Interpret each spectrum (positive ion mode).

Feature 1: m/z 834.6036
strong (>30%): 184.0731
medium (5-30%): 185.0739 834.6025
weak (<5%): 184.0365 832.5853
Level 3: PC 40:6 | C48H84NO8P | [M+H]+. tR 10.7 min.
Peak assignments: m/z 184.0731 C5H15NO4P+; m/z 834.6025 precursor

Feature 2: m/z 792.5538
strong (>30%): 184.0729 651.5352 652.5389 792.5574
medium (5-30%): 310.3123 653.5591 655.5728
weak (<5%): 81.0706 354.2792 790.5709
The ion is C45H79NO8P+. Likely class: Glycerophospholipids. tR 10.7 min.
Peak assignments: m/z 81.0706 C6H9+; m/z 184.0729 C5H15NO4P+; m/z 651.5352 C43H71O4+; m/z 792.5574 precursor

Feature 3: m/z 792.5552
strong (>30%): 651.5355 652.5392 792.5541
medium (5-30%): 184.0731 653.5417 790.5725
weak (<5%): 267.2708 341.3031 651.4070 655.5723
The ion is C45H79NO8P+. tR 10.8 min.
Peak assignments: m/z 184.0731 C5H15NO4P+; m/z 341.3031 C21H41O3+; m/z 651.5355 C43H71O4+; m/z 792.5541 precursor

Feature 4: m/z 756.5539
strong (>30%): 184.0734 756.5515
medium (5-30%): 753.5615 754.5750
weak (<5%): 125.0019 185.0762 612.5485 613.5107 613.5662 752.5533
[M+H]+ of PC 34:3, C42H78NO8P (rule-based lipid annotation). Only the total of carbons and double bonds is known. tR 10.9 min.
Peak assignments: m/z 184.0734 C5H15NO4P+; m/z 756.5515 precursor

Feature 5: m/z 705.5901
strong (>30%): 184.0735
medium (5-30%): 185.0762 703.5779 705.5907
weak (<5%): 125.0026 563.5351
Level 3: SM 34:0;O2 | C39H81N2O6P | [M+H]+. tR 10.9 min.
Peak assignments: m/z 184.0735 C5H15NO4P+; m/z 705.5907 precursor

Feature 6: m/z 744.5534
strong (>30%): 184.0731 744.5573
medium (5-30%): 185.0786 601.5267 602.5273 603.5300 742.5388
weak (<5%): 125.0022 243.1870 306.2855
The ion is C41H79NO8P+. Likely class: Glycerophospholipids. tR 10.9 min.
Peak assignments: m/z 184.0731 C5H15NO4P+; m/z 744.5573 precursor

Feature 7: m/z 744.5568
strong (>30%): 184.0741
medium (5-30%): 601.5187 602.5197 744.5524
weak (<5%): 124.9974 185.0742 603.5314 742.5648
The ion is C41H79NO8P+. Likely class: Glycerophospholipids. tR 11.0 min.
Peak assignments: m/z 184.0741 C5H15NO4P+; m/z 601.5187 C39H69O4+; m/z 744.5524 precursor

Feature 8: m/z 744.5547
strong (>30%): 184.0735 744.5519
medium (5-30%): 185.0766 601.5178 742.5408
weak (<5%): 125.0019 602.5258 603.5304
The ion is C41H79NO8P+. tR 11.0 min.
Peak assignments: m/z 184.0735 C5H15NO4P+; m/z 601.5178 C39H69O4+; m/z 744.5519 precursor

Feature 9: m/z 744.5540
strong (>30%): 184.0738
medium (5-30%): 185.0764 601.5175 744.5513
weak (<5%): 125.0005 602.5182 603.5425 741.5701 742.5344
The ion is C41H79NO8P+. Likely class: Glycerophospholipids. tR 11.0 min.
Peak assignments: m/z 184.0738 C5H15NO4P+; m/z 601.5175 C39H69O4+; m/z 744.5513 precursor

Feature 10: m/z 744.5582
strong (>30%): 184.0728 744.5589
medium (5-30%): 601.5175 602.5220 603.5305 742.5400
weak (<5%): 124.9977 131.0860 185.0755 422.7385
The ion is C41H79NO8P+. tR 11.1 min.
Peak assignments: m/z 184.0728 C5H15NO4P+; m/z 601.5175 C39H69O4+; m/z 744.5589 precursor

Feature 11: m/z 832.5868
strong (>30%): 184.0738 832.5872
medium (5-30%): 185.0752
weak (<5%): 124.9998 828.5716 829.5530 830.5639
[M+H]+ of PC 40:7, C48H82NO8P (rule-based lipid annotation). tR 11.1 min.
Peak assignments: m/z 124.9998 C2H6O4P+; m/z 184.0738 C5H15NO4P+; m/z 832.5872 precursor

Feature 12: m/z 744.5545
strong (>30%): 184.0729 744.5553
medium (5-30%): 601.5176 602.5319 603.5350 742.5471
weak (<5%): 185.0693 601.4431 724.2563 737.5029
The ion is C41H79NO8P+. Likely class: Glycerophospholipids. tR 11.1 min.
Peak assignments: m/z 184.0729 C5H15NO4P+; m/z 601.5176 C39H69O4+; m/z 603.5350 C39H71O4+; m/z 744.5553 precursor

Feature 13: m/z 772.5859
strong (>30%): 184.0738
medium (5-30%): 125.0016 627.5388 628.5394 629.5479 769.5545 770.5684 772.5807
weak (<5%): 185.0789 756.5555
The ion is C43H83NO8P+. Likely class: Glycerophospholipids. tR 11.1 min.
Peak assignments: m/z 184.0738 C5H15NO4P+; m/z 628.5394 C37H75NO4P+; m/z 629.5479 C41H73O4+; m/z 756.5555 C42H79NO8P+ (CH4 lost); m/z 772.5807 precursor

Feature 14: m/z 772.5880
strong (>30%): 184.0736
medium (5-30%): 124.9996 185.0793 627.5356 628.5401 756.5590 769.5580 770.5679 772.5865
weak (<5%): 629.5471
The ion is C43H83NO8P+. tR 11.2 min.
Peak assignments: m/z 124.9996 C2H6O4P+; m/z 184.0736 C5H15NO4P+; m/z 627.5356 C41H71O4+; m/z 628.5401 C37H75NO4P+; m/z 629.5471 C41H73O4+; m/z 772.5865 precursor

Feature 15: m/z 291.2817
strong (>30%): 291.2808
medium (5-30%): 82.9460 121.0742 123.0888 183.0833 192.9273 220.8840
Unassigned. tR 11.2 min.

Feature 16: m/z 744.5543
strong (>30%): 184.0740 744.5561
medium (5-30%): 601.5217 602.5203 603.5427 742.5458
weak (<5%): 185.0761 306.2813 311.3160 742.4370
The ion is C41H79NO8P+. tR 11.2 min.
Peak assignments: m/z 184.0740 C5H15NO4P+; m/z 744.5561 precursor

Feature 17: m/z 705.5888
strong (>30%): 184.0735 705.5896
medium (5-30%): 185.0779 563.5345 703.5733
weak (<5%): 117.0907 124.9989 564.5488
sphingomyelin; SM 34:0;O2; C39H81N2O6P; [M+H]+. tR 11.2 min.
Peak assignments: m/z 184.0735 C5H15NO4P+; m/z 705.5896 precursor

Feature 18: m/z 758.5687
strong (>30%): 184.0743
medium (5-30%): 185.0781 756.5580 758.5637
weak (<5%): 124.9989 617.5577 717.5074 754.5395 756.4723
phosphatidylcholine; PC 34:2; C42H80NO8P; [M+H]+. Sum composition; the individual chains are not resolved. tR 11.2 min.

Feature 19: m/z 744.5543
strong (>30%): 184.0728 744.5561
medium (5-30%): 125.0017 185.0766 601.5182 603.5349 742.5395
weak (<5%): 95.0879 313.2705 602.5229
The ion is C41H79NO8P+. Likely class: Glycerophospholipids. tR 11.2 min.
Peak assignments: m/z 184.0728 C5H15NO4P+; m/z 601.5182 C39H69O4+; m/z 603.5349 C39H71O4+; m/z 744.5561 precursor

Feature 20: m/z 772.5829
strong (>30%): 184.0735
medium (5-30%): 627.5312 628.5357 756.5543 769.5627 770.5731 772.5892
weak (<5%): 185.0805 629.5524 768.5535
The ion is C43H83NO8P+. Likely class: Glycerophospholipids. tR 11.2 min.
Peak assignments: m/z 184.0735 C5H15NO4P+; m/z 627.5312 C41H71O4+; m/z 756.5543 C42H79NO8P+ (CH4 lost); m/z 772.5892 precursor

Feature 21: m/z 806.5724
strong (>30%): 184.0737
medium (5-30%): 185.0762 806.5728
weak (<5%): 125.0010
Level 3: PC 38:6 | C46H80NO8P | [M+H]+. tR 11.3 min.
Peak assignments: m/z 184.0737 C5H15NO4P+; m/z 806.5728 precursor

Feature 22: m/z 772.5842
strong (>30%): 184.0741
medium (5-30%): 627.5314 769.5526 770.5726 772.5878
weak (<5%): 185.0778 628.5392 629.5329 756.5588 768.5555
The ion is C43H83NO8P+. tR 11.3 min.
Peak assignments: m/z 184.0741 C5H15NO4P+; m/z 627.5314 C41H71O4+; m/z 772.5878 precursor

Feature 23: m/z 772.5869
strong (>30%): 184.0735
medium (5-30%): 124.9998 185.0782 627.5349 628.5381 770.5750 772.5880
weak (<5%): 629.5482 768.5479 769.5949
The ion is C43H83NO8P+. Likely class: Glycerophospholipids. tR 11.3 min.
Peak assignments: m/z 124.9998 C2H6O4P+; m/z 184.0735 C5H15NO4P+; m/z 627.5349 C41H71O4+; m/z 772.5880 precursor

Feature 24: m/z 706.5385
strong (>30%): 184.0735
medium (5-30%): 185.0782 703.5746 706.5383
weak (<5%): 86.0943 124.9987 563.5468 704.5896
[M+H]+ of PC 30:0, C38H76NO8P (rule-based lipid annotation). tR 11.3 min.
Peak assignments: m/z 184.0735 C5H15NO4P+; m/z 706.5383 precursor

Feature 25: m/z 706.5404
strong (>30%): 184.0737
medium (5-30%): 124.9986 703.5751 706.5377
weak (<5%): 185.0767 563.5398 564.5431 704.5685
PC 30:0, C38H76NO8P, [M+H]+; phosphatidylcholine by its class-specific fragments. tR 11.4 min.
Peak assignments: m/z 184.0737 C5H15NO4P+; m/z 706.5377 precursor

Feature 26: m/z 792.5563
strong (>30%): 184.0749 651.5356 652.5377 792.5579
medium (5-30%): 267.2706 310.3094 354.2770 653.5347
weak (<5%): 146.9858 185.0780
The ion is C45H79NO8P+. Likely class: Glycerophospholipids. tR 11.4 min.
Peak assignments: m/z 184.0749 C12H10NO+; m/z 310.3094 C20H40NO+; m/z 354.2770 C17H41NO4P+; m/z 651.5356 C43H71O4+; m/z 792.5579 precursor

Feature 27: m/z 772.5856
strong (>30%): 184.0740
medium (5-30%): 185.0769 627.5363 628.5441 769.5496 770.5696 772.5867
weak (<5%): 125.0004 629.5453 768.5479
The ion is C43H83NO8P+. tR 11.4 min.
Peak assignments: m/z 184.0740 C5H15NO4P+; m/z 627.5363 C41H71O4+; m/z 628.5441 C37H75NO4P+; m/z 772.5867 precursor

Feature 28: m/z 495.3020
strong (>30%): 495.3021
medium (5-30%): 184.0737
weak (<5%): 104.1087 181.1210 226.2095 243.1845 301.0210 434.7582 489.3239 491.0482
Unassigned. tR 11.4 min.

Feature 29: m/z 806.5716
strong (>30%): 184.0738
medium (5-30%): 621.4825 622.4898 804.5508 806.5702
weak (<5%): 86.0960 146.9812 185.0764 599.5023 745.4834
Likely formula C46H80NO8P ([M+H]+, ion C46H81NO8P+). tR 11.4 min.
Peak assignments: m/z 184.0738 C5H15NO4P+; m/z 621.4825 C34H70O7P+; m/z 806.5702 precursor

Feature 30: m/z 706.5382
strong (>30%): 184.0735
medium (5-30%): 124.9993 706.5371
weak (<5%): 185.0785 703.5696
PC 30:0, C38H76NO8P, [M+H]+; phosphatidylcholine by its class-specific fragments. Only the total of carbons and double bonds is known. tR 11.4 min.
Peak assignments: m/z 124.9993 C2H6O4P+; m/z 184.0735 C5H15NO4P+; m/z 706.5371 precursor

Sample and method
Source: Mus musculus
Instrument: maXis
Study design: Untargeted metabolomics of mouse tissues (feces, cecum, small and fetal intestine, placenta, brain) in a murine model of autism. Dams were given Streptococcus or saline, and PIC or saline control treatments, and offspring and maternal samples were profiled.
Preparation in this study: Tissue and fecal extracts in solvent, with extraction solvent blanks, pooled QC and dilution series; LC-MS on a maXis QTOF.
Treatment: saline control
Material: small intestine
Study: CalTech murine model autism study
